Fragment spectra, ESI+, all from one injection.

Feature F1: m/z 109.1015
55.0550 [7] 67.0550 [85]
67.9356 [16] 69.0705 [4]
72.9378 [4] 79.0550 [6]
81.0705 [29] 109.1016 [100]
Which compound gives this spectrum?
Composition C8H13+; not identified further. Confidence 1.00. RT = 171 s.
Annotated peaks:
55.0550 C4H7+ loss of C4H6
67.0550 C5H7+ loss of C3H6
69.0705 C5H9+ loss of C3H4
79.0550 C6H7+ loss of C2H6
81.0705 C6H9+ loss of C2H4
109.1016 C8H13+ (precursor)

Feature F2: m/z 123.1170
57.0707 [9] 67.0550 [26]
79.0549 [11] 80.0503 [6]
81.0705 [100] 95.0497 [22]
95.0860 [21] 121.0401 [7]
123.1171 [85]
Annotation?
Composition C9H15+; not identified further. Confidence 1.00. RT = 172 s.
Annotated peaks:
57.0707 C4H9+ loss of C5H6
67.0550 C5H7+ loss of C4H8
79.0549 C6H7+ loss of C3H8
81.0705 C6H9+ loss of C3H6
95.0860 C7H11+ loss of C2H4
123.1171 C9H15+ (precursor)

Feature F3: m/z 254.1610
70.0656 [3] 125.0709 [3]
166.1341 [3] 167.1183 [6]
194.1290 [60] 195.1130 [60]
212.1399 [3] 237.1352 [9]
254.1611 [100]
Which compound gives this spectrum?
Ion C11H20N5O2+, likely [M+H]+ of C11H19N5O2; structure open. Confidence 0.97. RT = 177 s.
Chance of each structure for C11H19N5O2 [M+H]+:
Verpacamide A, NC(N)=NCCCC1NC(=O)C2CCCN2C1=O (0.36)
not listed (0.64)
Annotated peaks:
70.0656 C4H8N+
125.0709 C6H9N2O+
166.1341 C9H16N3+ loss of C2H4N2O2
167.1183 C9H15N2O+ loss of C2H5N3O
194.1290 C10H16N3O+ loss of CH4N2O
195.1130 C10H15N2O2+ loss of CH5N3
212.1399 C10H18N3O2+ loss of CH2N2
237.1352 C11H17N4O2+ loss of NH3
254.1611 C11H20N5O2+ (precursor)

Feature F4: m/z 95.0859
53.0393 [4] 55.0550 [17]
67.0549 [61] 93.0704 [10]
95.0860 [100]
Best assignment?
Composition C7H11+; not identified further. Confidence 1.00. RT = 177 s.
Chance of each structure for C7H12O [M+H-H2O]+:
2E,4Z-Heptadien-1-ol, CCC=CC=CCO (0.13)
not listed (0.87)
Annotated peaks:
53.0393 C4H5+ loss of C3H6
55.0550 C4H7+ loss of C3H4
67.0549 C5H7+ loss of C2H4
95.0860 C7H11+ (precursor)

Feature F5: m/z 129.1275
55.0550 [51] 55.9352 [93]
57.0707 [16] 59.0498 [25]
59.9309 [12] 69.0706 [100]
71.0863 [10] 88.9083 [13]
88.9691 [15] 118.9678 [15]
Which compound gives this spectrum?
Ion C8H17O+, likely [M+H]+ of C8H16O; structure open. Confidence 0.93. RT = 179 s.
Chance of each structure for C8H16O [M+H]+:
1-Octen-3-ol, C=CC(O)CCCCC (0.19)
not listed (0.81)
Annotated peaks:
55.0550 C4H7+ loss of C4H10O
57.0707 C4H9+ loss of C4H8O
59.0498 C3H7O+ loss of C5H10
69.0706 C5H9+ loss of C3H8O
71.0863 C5H11+ loss of C3H6O

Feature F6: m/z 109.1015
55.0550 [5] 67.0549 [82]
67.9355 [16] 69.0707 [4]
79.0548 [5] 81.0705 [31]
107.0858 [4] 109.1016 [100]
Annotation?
Composition C8H13+; not identified further. Confidence 1.00. RT = 181 s.
Annotated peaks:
55.0550 C4H7+ loss of C4H6
67.0549 C5H7+ loss of C3H6
69.0707 C5H9+ loss of C3H4
79.0548 C6H7+ loss of C2H6
81.0705 C6H9+ loss of C2H4
109.1016 C8H13+ (precursor)

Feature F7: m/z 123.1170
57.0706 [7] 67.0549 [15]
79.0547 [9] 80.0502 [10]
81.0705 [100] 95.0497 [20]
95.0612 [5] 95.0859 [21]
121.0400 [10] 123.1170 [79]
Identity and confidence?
Composition C9H15+; not identified further. Confidence 1.00. RT = 185 s.
Annotated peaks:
57.0706 C4H9+ loss of C5H6
67.0549 C5H7+ loss of C4H8
79.0547 C6H7+ loss of C3H8
81.0705 C6H9+ loss of C3H6
95.0859 C7H11+ loss of C2H4
123.1170 C9H15+ (precursor)

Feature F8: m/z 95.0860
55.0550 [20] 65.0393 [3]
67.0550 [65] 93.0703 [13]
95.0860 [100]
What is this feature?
Composition C7H11+; not identified further. Confidence 1.00. RT = 188 s.
Chance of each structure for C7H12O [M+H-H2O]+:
2E,4Z-Heptadien-1-ol, CCC=CC=CCO (0.13)
not listed (0.87)
Annotated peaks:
55.0550 C4H7+ loss of C3H4
65.0393 C5H5+ loss of C2H6
67.0550 C5H7+ loss of C2H4
95.0860 C7H11+ (precursor)

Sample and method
Organism or sample type: Caenorhabditis elegans
Instrument: Q Exactive HF
Preparation in this study: Methanol extraction of lyophilized worm pellets or spent medium; Vanquish UHPLC, Hypersil GOLD C18, water-acetonitrile with 0.1% formic acid; Q Exactive HF, positive mode, MS2 acquisition.
Material: worm body (endo-metabolome)
Method: MS2 acquisition: top5
Genotype: glo-1 null mutant
Dataset: Modular metabolite assembly in C. elegans depends on carboxylesterases and formation of lysosome-related organelles
